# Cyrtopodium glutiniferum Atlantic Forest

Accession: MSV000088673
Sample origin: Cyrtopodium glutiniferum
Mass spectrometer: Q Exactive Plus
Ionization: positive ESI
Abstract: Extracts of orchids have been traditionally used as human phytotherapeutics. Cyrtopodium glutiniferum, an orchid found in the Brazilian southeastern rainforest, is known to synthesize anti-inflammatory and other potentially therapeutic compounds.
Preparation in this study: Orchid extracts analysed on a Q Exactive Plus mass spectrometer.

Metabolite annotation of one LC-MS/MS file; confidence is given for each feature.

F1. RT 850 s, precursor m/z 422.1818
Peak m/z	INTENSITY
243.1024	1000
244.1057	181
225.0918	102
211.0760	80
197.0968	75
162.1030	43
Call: Likely formula C21H24O8 ([M+NH4]+, ion C21H28NO8+).
Fragment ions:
- 243.1024 C15H15O3+ (C6H13NO5 lost)
- 225.0918 C15H13O2+ (C6H15NO6 lost)
- 211.0760 C14H11O2+
- 197.0968 C14H13O+

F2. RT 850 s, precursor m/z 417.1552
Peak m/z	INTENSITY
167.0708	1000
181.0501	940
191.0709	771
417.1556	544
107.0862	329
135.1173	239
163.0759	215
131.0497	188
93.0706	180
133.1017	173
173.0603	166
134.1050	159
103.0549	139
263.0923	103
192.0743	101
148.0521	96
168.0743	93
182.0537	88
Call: Ion formula C22H25O8+; adduct and structure open.
Fragment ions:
- 417.1556 C22H25O8+ (precursor)
- 263.0923 C14H15O5+ (C8H10O3 lost)
- 191.0709 C11H11O3+
- 181.0501 C9H9O4+
- 173.0603 C11H9O2+
- 167.0708 C9H11O3+
- 163.0759 C10H11O2+
- 135.1173 C10H15+
- 133.1017 C10H13+
- 131.0497 C9H7O+
- 107.0862 C8H11+
- 103.0549 C8H7+
- 93.0706 C7H9+

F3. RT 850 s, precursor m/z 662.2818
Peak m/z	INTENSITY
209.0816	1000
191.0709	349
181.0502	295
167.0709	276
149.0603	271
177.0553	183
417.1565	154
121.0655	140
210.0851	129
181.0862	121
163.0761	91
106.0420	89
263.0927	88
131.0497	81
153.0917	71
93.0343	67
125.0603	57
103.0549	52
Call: Likely formula C33H40O13 ([M+NH4]+, ion C33H44NO13+).
Fragment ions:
- 417.1565 C22H25O8+
- 263.0927 C14H15O5+
- 209.0816 C11H13O4+
- 191.0709 C11H11O3+
- 181.0862 C10H13O3+
- 181.0502 C9H9O4+
- 177.0553 C10H9O3+
- 167.0709 C9H11O3+
- 163.0761 C10H11O2+
- 153.0917 C9H13O2+
- 149.0603 C9H9O2+
- 131.0497 C9H7O+
- 125.0603 C7H9O2+
- 121.0655 C8H9O+
- 103.0549 C8H7+
- 93.0343 C6H5O+

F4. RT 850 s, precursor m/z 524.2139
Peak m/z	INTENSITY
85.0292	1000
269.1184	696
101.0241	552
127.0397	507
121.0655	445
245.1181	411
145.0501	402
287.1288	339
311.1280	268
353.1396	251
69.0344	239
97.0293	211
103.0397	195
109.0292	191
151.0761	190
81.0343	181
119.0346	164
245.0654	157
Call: Likely formula C25H30O11 ([M+NH4]+, ion C25H34NO11+).
Fragment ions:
- 287.1288 C17H19O4+
- 269.1184 C17H17O3+
- 245.1181 C15H17O3+
- 151.0761 C9H11O2+
- 145.0501 C6H9O4+
- 127.0397 C6H7O3+
- 121.0655 C8H9O+
- 119.0346 C4H7O4+
- 109.0292 C6H5O2+
- 103.0397 C4H7O3+
- 101.0241 C4H5O3+
- 97.0293 C5H5O2+
- 85.0292 C4H5O2+
- 81.0343 C5H5O+
- 69.0344 C4H5O+
Chance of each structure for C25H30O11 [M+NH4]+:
- COC(=O)CC(=O)OCC1OC(Oc2cc(CCc3cccc(O)c3)cc(OC)c2)C(O)C(O)C1O (in silico), p=0.14
- other, p=0.86

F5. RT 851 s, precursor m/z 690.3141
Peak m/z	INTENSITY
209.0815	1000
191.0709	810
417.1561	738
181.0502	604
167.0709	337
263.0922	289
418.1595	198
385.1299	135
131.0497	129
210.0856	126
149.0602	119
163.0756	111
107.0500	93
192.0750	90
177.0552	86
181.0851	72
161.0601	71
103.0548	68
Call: Likely formula C35H44O13 ([M+NH4]+, ion C35H48NO13+).
Fragment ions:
- 417.1561 C22H25O8+
- 385.1299 C21H21O7+
- 263.0922 C14H15O5+
- 209.0815 C11H13O4+
- 191.0709 C11H11O3+
- 181.0502 C9H9O4+
- 177.0552 C10H9O3+
- 167.0709 C9H11O3+
- 163.0756 C10H11O2+
- 161.0601 C10H9O2+
- 149.0602 C9H9O2+
- 131.0497 C9H7O+
- 107.0500 C7H7O+
- 103.0548 C8H7+

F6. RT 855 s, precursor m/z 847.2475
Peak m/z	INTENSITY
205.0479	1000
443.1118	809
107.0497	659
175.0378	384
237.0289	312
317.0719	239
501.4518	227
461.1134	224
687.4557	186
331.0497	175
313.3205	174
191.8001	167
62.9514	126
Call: Not annotated.

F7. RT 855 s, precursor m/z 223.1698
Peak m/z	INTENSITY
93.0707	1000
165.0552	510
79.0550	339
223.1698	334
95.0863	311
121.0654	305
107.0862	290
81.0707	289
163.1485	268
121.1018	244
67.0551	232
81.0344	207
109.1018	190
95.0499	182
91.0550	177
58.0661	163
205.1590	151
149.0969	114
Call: Ion formula C14H23O2+; adduct and structure open.
Fragment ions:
- 223.1698 C14H23O2+ (precursor)
- 205.1590 C14H21O+ (H2O lost)
- 163.1485 C12H19+ (C2H4O2 lost)
- 149.0969 C10H13O+ (C4H10O lost)
- 121.1018 C9H13+ (C5H10O2 lost)
- 121.0654 C8H9O+ (C6H14O lost)
- 109.1018 C8H13+ (C6H10O2 lost)
- 107.0862 C8H11+ (C6H12O2 lost)
- 95.0863 C7H11+ (C7H12O2 lost)
- 95.0499 C6H7O+ (C8H16O lost)
- 93.0707 C7H9+ (C7H14O2 lost)
- 91.0550 C7H7+ (C7H16O2 lost)
- 81.0707 C6H9+ (C8H14O2 lost)
- 81.0344 C5H5O+ (C9H18O lost)
- 79.0550 C6H7+ (C8H16O2 lost)
- 67.0551 C5H7+ (C9H16O2 lost)

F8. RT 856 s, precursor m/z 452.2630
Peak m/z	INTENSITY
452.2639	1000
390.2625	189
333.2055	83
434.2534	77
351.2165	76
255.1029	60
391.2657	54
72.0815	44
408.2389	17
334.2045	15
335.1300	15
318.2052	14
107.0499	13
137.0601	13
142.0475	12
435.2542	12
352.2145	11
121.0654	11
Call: Likely formula C22H39NO7 ([M+Na]+, ion C22H39NNaO7+).
Fragment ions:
- 452.2639 C22H39NNaO7+ (precursor)
- 434.2534 C22H37NNaO6+ (H2O lost)
- 408.2389 C20H35NNaO6+ (C2H4O lost)
- 390.2625 C21H37NNaO4+ (CH2O3 lost)
- 352.2145 C19H30NO5+ (C3H9NaO2 lost)
- 351.2165 C18H32NaO5+ (C4H7NO2 lost)
- 333.2055 C18H30NaO4+ (C4H9NO3 lost)
- 318.2052 C17H29NNaO3+ (C5H10O4 lost)
- 142.0475 C4H9NNaO3+
- 137.0601 C8H9O2+
- 121.0654 C8H9O+
- 107.0499 C7H7O+
- 72.0815 C4H10N+

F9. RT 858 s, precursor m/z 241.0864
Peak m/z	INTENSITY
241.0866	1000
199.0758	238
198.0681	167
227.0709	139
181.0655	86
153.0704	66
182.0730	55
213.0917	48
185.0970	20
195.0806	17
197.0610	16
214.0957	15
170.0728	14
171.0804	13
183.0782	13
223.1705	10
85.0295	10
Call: Ion formula C15H13O3+; adduct and structure open.
Fragment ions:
- 241.0866 C15H13O3+ (precursor)
- 227.0709 C14H11O3+ (CH2 lost)
- 213.0917 C14H13O2+ (CO lost)
- 199.0758 C13H11O2+ (C2H2O lost)
- 198.0681 C13H10O2+•
- 197.0610 C13H9O2+ (C2H4O lost)
- 195.0806 C14H11O+ (CH2O2 lost)
- 185.0970 C13H13O+ (C2O2 lost)
- 182.0730 C13H10O+•
- 181.0655 C13H9O+ (C2H4O2 lost)
- 171.0804 C12H11O+ (C3H2O2 lost)
- 153.0704 C12H9+ (C3H4O3 lost)
- 85.0295 C4H5O2+ (C11H8O lost)

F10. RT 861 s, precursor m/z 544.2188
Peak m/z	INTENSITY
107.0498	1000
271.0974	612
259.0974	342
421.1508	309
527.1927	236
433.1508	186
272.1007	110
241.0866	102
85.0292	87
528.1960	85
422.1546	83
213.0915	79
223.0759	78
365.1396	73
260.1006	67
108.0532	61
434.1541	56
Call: Likely formula C28H30O10 ([M+NH4]+, ion C28H34NO10+).
Fragment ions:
- 527.1927 C28H31O10+ (NH3 lost)
- 433.1508 C22H25O9+ (C6H9NO lost)
- 421.1508 C21H25O9+ (C7H9NO lost)
- 365.1396 C22H21O5+ (C6H13NO5 lost)
- 271.0974 C16H15O4+
- 259.0974 C15H15O4+
- 241.0866 C15H13O3+
- 223.0759 C15H11O2+
- 213.0915 C14H13O2+
- 107.0498 C7H7O+
- 85.0292 C4H5O2+

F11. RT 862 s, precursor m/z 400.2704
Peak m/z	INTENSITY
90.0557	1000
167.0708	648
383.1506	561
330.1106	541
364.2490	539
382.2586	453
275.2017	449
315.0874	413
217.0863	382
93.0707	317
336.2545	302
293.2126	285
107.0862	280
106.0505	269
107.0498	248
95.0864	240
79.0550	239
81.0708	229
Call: Ion formula C21H38NO6+; adduct and structure open.
Fragment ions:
- 336.2545 C20H34NO3+ (CH2O2 + H2O lost)
- 293.2126 C18H29O3+ (C3H9NO3 lost)
- 275.2017 C18H27O2+ (C3H11NO4 lost)
- 217.0863 C13H13O3+ (C8H25NO3 lost)
- 167.0708 C9H11O3+
- 107.0862 C8H11+
- 107.0498 C7H7O+
- 106.0505 C3H8NO3+
- 95.0864 C7H11+
- 93.0707 C7H9+
- 90.0557 C3H8NO2+
- 81.0708 C6H9+
- 79.0550 C6H7+

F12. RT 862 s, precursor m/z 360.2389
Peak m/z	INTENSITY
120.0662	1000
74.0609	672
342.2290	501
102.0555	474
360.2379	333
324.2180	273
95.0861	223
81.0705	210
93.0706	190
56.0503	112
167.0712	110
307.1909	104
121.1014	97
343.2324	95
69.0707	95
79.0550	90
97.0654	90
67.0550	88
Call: Ion formula C18H34NO6+; adduct and structure open.
Fragment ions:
- 360.2379 C18H34NO6+ (precursor)
- 342.2290 C18H32NO5+ (H2O lost)
- 324.2180 C18H30NO4+ (2 H2O lost)
- 167.0712 C9H11O3+ (C9H23NO3 lost)
- 121.1014 C9H13+
- 120.0662 C4H10NO3+
- 102.0555 C4H8NO2+
- 97.0654 C6H9O+
- 95.0861 C7H11+
- 93.0706 C7H9+
- 81.0705 C6H9+
- 79.0550 C6H7+
- 74.0609 C3H8NO+
- 69.0707 C5H9+
- 67.0550 C5H7+
- 56.0503 C3H6N+

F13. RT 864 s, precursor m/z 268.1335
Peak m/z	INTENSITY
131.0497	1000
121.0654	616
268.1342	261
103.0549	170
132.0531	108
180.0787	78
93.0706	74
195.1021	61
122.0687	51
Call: Ion formula C17H18NO2+; adduct and structure open. Class: Cinnamic acids and derivatives.
Fragment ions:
- 268.1342 C17H18NO2+ (precursor)
- 131.0497 C9H7O+ (C8H11NO lost)
- 121.0654 C8H9O+ (C9H9NO lost)
- 103.0549 C8H7+ (C9H11NO2 lost)
- 93.0706 C7H9+ (C10H9NO2 lost)

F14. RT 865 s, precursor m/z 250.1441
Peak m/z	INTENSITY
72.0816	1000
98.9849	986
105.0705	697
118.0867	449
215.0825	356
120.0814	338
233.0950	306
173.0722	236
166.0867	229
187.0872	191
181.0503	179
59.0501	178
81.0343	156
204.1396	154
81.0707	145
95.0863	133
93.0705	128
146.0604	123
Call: Ion formula C14H20NO3+; adduct and structure open.
Fragment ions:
- 204.1396 C13H18NO+ (CH2O2 lost)
- 166.0867 C9H12NO2+ (C5H8O lost)
- 146.0604 C9H8NO+ (C5H12O2 lost)
- 120.0814 C8H10N+ (C6H10O3 lost)
- 118.0867 C5H12NO2+ (C9H8O lost)
- 105.0705 C8H9+ (C6H11NO3 lost)
- 95.0863 C7H11+ (C7H9NO3 lost)
- 93.0705 C7H9+ (C7H11NO3 lost)
- 81.0707 C6H9+ (C8H11NO3 lost)
- 81.0343 C5H5O+ (C9H15NO2 lost)
- 72.0816 C4H10N+ (C10H10O3 lost)
- 59.0501 C3H7O+ (C11H13NO2 lost)

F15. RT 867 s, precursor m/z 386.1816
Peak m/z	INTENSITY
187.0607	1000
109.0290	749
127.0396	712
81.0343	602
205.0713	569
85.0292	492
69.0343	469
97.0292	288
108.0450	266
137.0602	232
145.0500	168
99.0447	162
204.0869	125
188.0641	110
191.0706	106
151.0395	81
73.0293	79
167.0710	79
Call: Ion formula C18H28NO8+; adduct and structure open.
Fragment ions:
- 205.0713 C8H13O6+ (C10H15NO2 lost)
- 204.0869 C8H14NO5+ (C10H14O3 lost)
- 191.0706 C11H11O3+ (C7H17NO5 lost)
- 187.0607 C8H11O5+ (C10H17NO3 lost)
- 167.0710 C9H11O3+
- 151.0395 C8H7O3+
- 145.0500 C6H9O4+
- 137.0602 C8H9O2+
- 127.0396 C6H7O3+
- 109.0290 C6H5O2+
- 99.0447 C5H7O2+
- 97.0292 C5H5O2+
- 85.0292 C4H5O2+
- 81.0343 C5H5O+
- 73.0293 C3H5O2+
- 69.0343 C4H5O+

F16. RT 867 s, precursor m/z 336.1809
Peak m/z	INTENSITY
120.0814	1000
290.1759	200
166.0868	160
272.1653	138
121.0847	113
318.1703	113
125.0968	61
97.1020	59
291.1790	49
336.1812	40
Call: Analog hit: 3-hydroxynonanoyl phenylalanine | CCCCCCC(O)CC(=O)NC(Cc1ccccc1)C(=O)O | [M+H]+ | delta +13.9793 | +O -H2. 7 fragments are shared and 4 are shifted. So [M+H]+ of C18H25NO5. Treat the relationship as a lead only.
Fragment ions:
- 336.1812 C18H26NO5+ (precursor)
- 290.1759 C17H24NO3+ (CH2O2 lost)
- 272.1653 C17H22NO2+ (CH2O2 + H2O lost)
- 166.0868 C9H12NO2+ (C9H14O3 lost)
- 125.0968 C8H13O+
- 120.0814 C8H10N+
- 97.1020 C7H13+

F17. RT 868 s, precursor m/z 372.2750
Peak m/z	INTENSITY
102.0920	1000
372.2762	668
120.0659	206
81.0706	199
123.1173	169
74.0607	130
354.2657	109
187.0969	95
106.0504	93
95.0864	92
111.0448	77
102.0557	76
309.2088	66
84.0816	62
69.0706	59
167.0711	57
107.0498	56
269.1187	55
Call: Ion formula C20H38NO5+; adduct and structure open.
Fragment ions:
- 372.2762 C20H38NO5+ (precursor)
- 354.2657 C20H36NO4+ (H2O lost)
- 187.0969 C9H15O4+ (C11H23NO lost)
- 167.0711 C9H11O3+
- 123.1173 C9H15+
- 120.0659 C4H10NO3+
- 111.0448 C6H7O2+
- 107.0498 C7H7O+
- 106.0504 C3H8NO3+
- 102.0920 C5H12NO+
- 102.0557 C4H8NO2+
- 95.0864 C7H11+
- 84.0816 C5H10N+
- 81.0706 C6H9+
- 74.0607 C3H8NO+
- 69.0706 C5H9+

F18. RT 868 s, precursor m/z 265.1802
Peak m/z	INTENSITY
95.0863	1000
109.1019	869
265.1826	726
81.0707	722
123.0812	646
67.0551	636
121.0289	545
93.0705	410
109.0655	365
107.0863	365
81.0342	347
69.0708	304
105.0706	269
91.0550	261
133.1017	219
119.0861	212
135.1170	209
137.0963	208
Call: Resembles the [M+H-H2O]+ spectrum of FA 18:3;O2 (m/z 293.2111); the precursor differs by -C2H4. (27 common, 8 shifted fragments) Ion formula C16H25O3+. The scaffold is a hypothesis.
Fragment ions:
- 265.1826 C16H25O3+ (precursor)
- 137.0963 C9H13O+ (C7H12O2 lost)
- 135.1170 C10H15+ (C6H10O3 lost)
- 133.1017 C10H13+ (C6H12O3 lost)
- 123.0812 C8H11O+ (C8H14O2 lost)
- 119.0861 C9H11+ (C7H14O3 lost)
- 109.1019 C8H13+ (C8H12O3 lost)
- 109.0655 C7H9O+ (C9H16O2 lost)
- 107.0863 C8H11+ (C8H14O3 lost)
- 105.0706 C8H9+ (C8H16O3 lost)
- 95.0863 C7H11+ (C9H14O3 lost)
- 93.0705 C7H9+ (C9H16O3 lost)
- 91.0550 C7H7+ (C9H18O3 lost)
- 81.0707 C6H9+ (C10H16O3 lost)
- 81.0342 C5H5O+ (C11H20O2 lost)
- 69.0708 C5H9+ (C11H16O3 lost)
- 67.0551 C5H7+ (C11H18O3 lost)

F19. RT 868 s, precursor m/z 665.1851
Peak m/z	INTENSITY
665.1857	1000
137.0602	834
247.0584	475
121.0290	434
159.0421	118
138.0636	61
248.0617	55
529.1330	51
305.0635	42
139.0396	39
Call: Likely formula C32H34O14 ([M+Na]+, ion C32H34NaO14+).
Fragment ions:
- 665.1857 C32H34NaO14+ (precursor)
- 529.1330 C24H26NaO12+ (C8H8O2 lost)
- 247.0584 C11H12NaO5+
- 159.0421 C8H8NaO2+
- 139.0396 C7H7O3+
- 137.0602 C8H9O2+
- 121.0290 C7H5O2+

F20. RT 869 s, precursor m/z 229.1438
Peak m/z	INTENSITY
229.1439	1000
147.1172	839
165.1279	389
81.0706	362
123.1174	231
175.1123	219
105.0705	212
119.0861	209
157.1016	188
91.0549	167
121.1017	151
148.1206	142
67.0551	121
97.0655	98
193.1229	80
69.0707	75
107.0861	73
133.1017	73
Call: Tentative: FA 12:2;O2 (C12H20O4, [M+H]+). Only the carbons, unsaturation and extra oxygens of the chain are known.
Fragment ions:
- 229.1439 C12H21O4+ (precursor)
- 193.1229 C12H17O2+ (2 H2O lost)
- 175.1123 C12H15O+ (3 H2O lost)
- 165.1279 C11H17O+ (CH2O2 + H2O lost)
- 157.1016 C12H13+ (H8O4 lost)
- 147.1172 C11H15+ (CH6O4 lost)
- 133.1017 C10H13+ (C2H8O4 lost)
- 123.1174 C9H15+ (C3H6O4 lost)
- 121.1017 C9H13+ (C3H8O4 lost)
- 119.0861 C9H11+ (C3H10O4 lost)
- 107.0861 C8H11+ (C4H10O4 lost)
- 105.0705 C8H9+ (C4H12O4 lost)
- 97.0655 C6H9O+ (C6H12O3 lost)
- 91.0549 C7H7+ (C5H14O4 lost)
- 81.0706 C6H9+ (C6H12O4 lost)
- 69.0707 C5H9+ (C7H12O4 lost)
- 67.0551 C5H7+ (C7H14O4 lost)

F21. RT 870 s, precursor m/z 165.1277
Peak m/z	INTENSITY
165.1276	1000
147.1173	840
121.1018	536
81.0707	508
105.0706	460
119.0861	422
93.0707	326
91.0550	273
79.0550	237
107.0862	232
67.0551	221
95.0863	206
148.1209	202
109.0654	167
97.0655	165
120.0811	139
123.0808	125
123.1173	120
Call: Level 4: C11H17O+. May be an in-source fragment of F20.
Fragment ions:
- 165.1276 C11H17O+ (precursor)
- 147.1173 C11H15+ (H2O lost)
- 123.1173 C9H15+ (C2H2O lost)
- 123.0808 C8H11O+ (C3H6 lost)
- 121.1018 C9H13+ (C2H4O lost)
- 119.0861 C9H11+ (C2H6O lost)
- 109.0654 C7H9O+ (C4H8 lost)
- 107.0862 C8H11+ (C3H6O lost)
- 105.0706 C8H9+ (C3H8O lost)
- 97.0655 C6H9O+ (C5H8 lost)
- 95.0863 C7H11+ (C4H6O lost)
- 93.0707 C7H9+ (C4H8O lost)
- 91.0550 C7H7+ (C4H10O lost)
- 81.0707 C6H9+ (C5H8O lost)
- 79.0550 C6H7+ (C5H10O lost)
- 67.0551 C5H7+ (C6H10O lost)

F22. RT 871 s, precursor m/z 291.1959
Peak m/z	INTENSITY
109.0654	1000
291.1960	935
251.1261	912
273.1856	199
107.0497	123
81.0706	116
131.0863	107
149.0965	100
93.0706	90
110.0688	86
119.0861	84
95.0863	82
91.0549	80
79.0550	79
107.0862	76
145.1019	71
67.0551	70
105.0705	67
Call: Ion formula C18H27O3+; adduct and structure open.
Fragment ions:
- 291.1960 C18H27O3+ (precursor)
- 273.1856 C18H25O2+ (H2O lost)
- 149.0965 C10H13O+ (C8H14O2 lost)
- 145.1019 C11H13+ (C7H14O3 lost)
- 131.0863 C10H11+ (C8H16O3 lost)
- 119.0861 C9H11+ (C9H16O3 lost)
- 109.0654 C7H9O+ (C11H18O2 lost)
- 107.0862 C8H11+ (C10H16O3 lost)
- 107.0497 C7H7O+ (C11H20O2 lost)
- 105.0705 C8H9+ (C10H18O3 lost)
- 95.0863 C7H11+ (C11H16O3 lost)
- 93.0706 C7H9+ (C11H18O3 lost)
- 91.0549 C7H7+
- 81.0706 C6H9+
- 79.0550 C6H7+
- 67.0551 C5H7+

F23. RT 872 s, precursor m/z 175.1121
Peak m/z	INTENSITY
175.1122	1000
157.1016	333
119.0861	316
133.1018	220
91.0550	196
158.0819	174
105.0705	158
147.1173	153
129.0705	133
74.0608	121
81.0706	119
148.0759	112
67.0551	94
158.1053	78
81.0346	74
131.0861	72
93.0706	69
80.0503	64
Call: Ion formula C12H15O+; adduct and structure open. Possibly formed in the source.
Fragment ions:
- 175.1122 C12H15O+ (precursor)
- 157.1016 C12H13+ (H2O lost)
- 147.1173 C11H15+ (CO lost)
- 133.1018 C10H13+ (C2H2O lost)
- 131.0861 C10H11+ (C2H4O lost)
- 129.0705 C10H9+ (C2H6O lost)
- 119.0861 C9H11+ (C3H4O lost)
- 105.0705 C8H9+ (C4H6O lost)
- 93.0706 C7H9+ (C5H6O lost)
- 91.0550 C7H7+ (C5H8O lost)
- 81.0706 C6H9+ (C6H6O lost)
- 81.0346 C5H5O+ (C7H10 lost)
- 67.0551 C5H7+ (C7H8O lost)

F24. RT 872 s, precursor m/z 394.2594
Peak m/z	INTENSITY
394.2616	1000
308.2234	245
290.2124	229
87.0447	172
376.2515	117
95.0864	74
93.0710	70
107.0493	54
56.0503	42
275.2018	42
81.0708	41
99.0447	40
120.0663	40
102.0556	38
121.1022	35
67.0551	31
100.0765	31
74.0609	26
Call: Ion formula C22H36NO5+; adduct and structure open.
Fragment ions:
- 394.2616 C22H36NO5+ (precursor)
- 308.2234 C18H30NO3+ (C4H6O2 lost)
- 290.2124 C18H28NO2+ (C4H8O3 lost)
- 275.2018 C18H27O2+ (C4H9NO3 lost)
- 121.1022 C9H13+
- 120.0663 C4H10NO3+
- 107.0493 C7H7O+
- 102.0556 C4H8NO2+
- 100.0765 C5H10NO+
- 99.0447 C5H7O2+
- 95.0864 C7H11+
- 93.0710 C7H9+
- 87.0447 C4H7O2+
- 81.0708 C6H9+
- 74.0609 C3H8NO+
- 67.0551 C5H7+
- 56.0503 C3H6N+

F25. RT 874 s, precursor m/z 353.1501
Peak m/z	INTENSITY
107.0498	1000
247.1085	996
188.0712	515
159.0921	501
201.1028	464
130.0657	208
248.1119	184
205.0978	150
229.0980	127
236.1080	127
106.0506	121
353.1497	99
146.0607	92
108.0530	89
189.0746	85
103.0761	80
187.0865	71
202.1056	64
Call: Ion formula C20H21N2O4+; adduct and structure open.
Fragment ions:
- 353.1497 C20H21N2O4+ (precursor)
- 247.1085 C13H15N2O3+ (C7H6O lost)
- 236.1080 C16H14NO+ (C4H7NO3 lost)
- 229.0980 C13H13N2O2+ (C7H8O2 lost)
- 205.0978 C11H13N2O2+ (C9H8O2 lost)
- 201.1028 C12H13N2O+ (C8H8O3 lost)
- 188.0712 C11H10NO2+ (C9H11NO2 lost)
- 159.0921 C10H11N2+ (C10H10O4 lost)
- 146.0607 C9H8NO+
- 130.0657 C9H8N+
- 107.0498 C7H7O+
- 106.0506 C3H8NO3+
- 103.0761 C5H11O2+

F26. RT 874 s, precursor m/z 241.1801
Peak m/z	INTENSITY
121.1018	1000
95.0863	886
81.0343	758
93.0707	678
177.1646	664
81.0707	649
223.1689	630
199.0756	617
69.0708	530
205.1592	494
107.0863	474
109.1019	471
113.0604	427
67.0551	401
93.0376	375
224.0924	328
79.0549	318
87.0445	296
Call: Ion formula C14H25O3+; adduct and structure open.
Fragment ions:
- 205.1592 C14H21O+ (2 H2O lost)
- 177.1646 C13H21+ (CH2O2 + H2O lost)
- 121.1018 C9H13+ (C5H12O3 lost)
- 113.0604 C6H9O2+ (C8H16O lost)
- 109.1019 C8H13+ (C6H12O3 lost)
- 107.0863 C8H11+ (C6H14O3 lost)
- 95.0863 C7H11+ (C7H14O3 lost)
- 93.0707 C7H9+ (C7H16O3 lost)
- 87.0445 C4H7O2+ (C10H18O lost)
- 81.0707 C6H9+ (C8H16O3 lost)
- 81.0343 C5H5O+ (C9H20O2 lost)
- 79.0549 C6H7+ (C8H18O3 lost)
- 69.0708 C5H9+ (C9H16O3 lost)
- 67.0551 C5H7+ (C9H18O3 lost)

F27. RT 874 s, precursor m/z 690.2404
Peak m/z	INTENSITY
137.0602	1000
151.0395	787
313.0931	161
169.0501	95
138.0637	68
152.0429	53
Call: Likely formula C33H36O15 ([M+NH4]+, ion C33H40NO15+).
Fragment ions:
- 313.0931 C14H17O8+
- 169.0501 C8H9O4+
- 151.0395 C8H7O3+
- 137.0602 C8H9O2+

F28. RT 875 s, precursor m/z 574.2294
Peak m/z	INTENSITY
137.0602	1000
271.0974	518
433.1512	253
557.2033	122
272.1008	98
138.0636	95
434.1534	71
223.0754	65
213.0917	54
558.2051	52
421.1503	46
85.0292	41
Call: Likely formula C29H32O11 ([M+NH4]+, ion C29H36NO11+).
Fragment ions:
- 557.2033 C29H33O11+ (NH3 lost)
- 433.1512 C22H25O9+ (C7H11NO2 lost)
- 271.0974 C16H15O4+
- 213.0917 C14H13O2+
- 137.0602 C8H9O2+
- 85.0292 C4H5O2+

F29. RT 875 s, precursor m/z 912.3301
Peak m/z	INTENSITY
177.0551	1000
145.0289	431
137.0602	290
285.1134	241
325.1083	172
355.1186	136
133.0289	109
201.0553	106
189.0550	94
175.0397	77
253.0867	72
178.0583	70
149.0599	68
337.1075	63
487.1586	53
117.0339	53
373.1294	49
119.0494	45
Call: Likely formula C45H50O19 ([M+NH4]+, ion C45H54NO19+).
Fragment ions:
- 373.1294 C20H21O7+
- 355.1186 C20H19O6+
- 325.1083 C19H17O5+
- 285.1134 C17H17O4+
- 253.0867 C16H13O3+
- 201.0553 C12H9O3+
- 189.0550 C11H9O3+
- 177.0551 C10H9O3+
- 175.0397 C10H7O3+
- 149.0599 C9H9O2+
- 145.0289 C9H5O2+
- 137.0602 C8H9O2+
- 133.0289 C8H5O2+
- 119.0494 C8H7O+
- 117.0339 C8H5O+
